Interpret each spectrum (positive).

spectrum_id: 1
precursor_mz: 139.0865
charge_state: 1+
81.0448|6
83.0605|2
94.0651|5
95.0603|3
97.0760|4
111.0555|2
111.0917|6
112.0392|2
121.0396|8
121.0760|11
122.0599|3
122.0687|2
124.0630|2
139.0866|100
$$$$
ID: The ion is C7H11N2O+. (p = 0.99). tR 0.4 min.
Assigned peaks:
- 139.0866 precursor
- 124.0630 C6H8N2O+•
- 122.0599 C7H8NO+ (NH3 lost)
- 121.0760 C7H9N2+ (H2O lost)
- 111.0917 C6H11N2+ (CO lost)
- 111.0555 C5H7N2O+ (C2H4 lost)
- 97.0760 C5H9N2+ (C2H2O lost)
- 95.0603 C5H7N2+ (C2H4O lost)
- 94.0651 C6H8N+ (CH3NO lost)
- 83.0605 C4H7N2+ (C3H4O lost)
- 81.0448 C4H5N2+ (C3H6O lost)

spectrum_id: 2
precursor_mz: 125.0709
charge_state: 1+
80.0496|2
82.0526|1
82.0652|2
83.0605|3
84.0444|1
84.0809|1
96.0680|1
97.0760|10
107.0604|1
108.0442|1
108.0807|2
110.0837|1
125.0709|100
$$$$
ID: The ion is C6H9N2O+. (p = 1.00). tR 0.4 min.
Assigned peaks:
- 125.0709 precursor
- 108.0442 C6H6NO+ (NH3 lost)
- 107.0604 C6H7N2+ (H2O lost)
- 97.0760 C5H9N2+ (CO lost)
- 84.0444 C4H6NO+ (C2H3N lost)
- 83.0605 C4H7N2+ (C2H2O lost)
- 82.0652 C5H8N+ (HNCO lost)
- 80.0496 C5H6N+ (CH3NO lost)

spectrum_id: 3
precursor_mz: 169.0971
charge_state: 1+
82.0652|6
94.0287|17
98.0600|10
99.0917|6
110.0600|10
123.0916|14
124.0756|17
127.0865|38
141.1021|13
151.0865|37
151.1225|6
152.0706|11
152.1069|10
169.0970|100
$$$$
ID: The ion is C8H13N2O2+. (p = 1.00). tR 0.6 min.
Assigned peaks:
- 169.0970 precursor
- 152.0706 C8H10NO2+ (NH3 lost)
- 151.0865 C8H11N2O+ (H2O lost)
- 141.1021 C7H13N2O+ (CO lost)
- 127.0865 C6H11N2O+ (C2H2O lost)
- 124.0756 C7H10NO+ (CH3NO lost)
- 123.0916 C7H11N2+ (CH2O2 lost)
- 110.0600 C6H8NO+ (C2H5NO lost)
- 99.0917 C5H11N2+ (C3H2O2 lost)
- 98.0600 C5H8NO+ (C3H5NO lost)
- 94.0287 C5H4NO+ (C3H9NO lost)
- 82.0652 C5H8N+ (C3H5NO2 lost)

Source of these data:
Sample origin: Homo sapiens
MS platform: Q Exactive
Preparation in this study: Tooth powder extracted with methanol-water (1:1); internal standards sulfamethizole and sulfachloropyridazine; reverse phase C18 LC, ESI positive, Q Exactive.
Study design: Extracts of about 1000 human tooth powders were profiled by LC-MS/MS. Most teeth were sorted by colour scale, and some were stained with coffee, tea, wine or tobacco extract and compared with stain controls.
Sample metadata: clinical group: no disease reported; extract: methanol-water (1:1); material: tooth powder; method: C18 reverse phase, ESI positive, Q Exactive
Title: phase2 1000 teeth
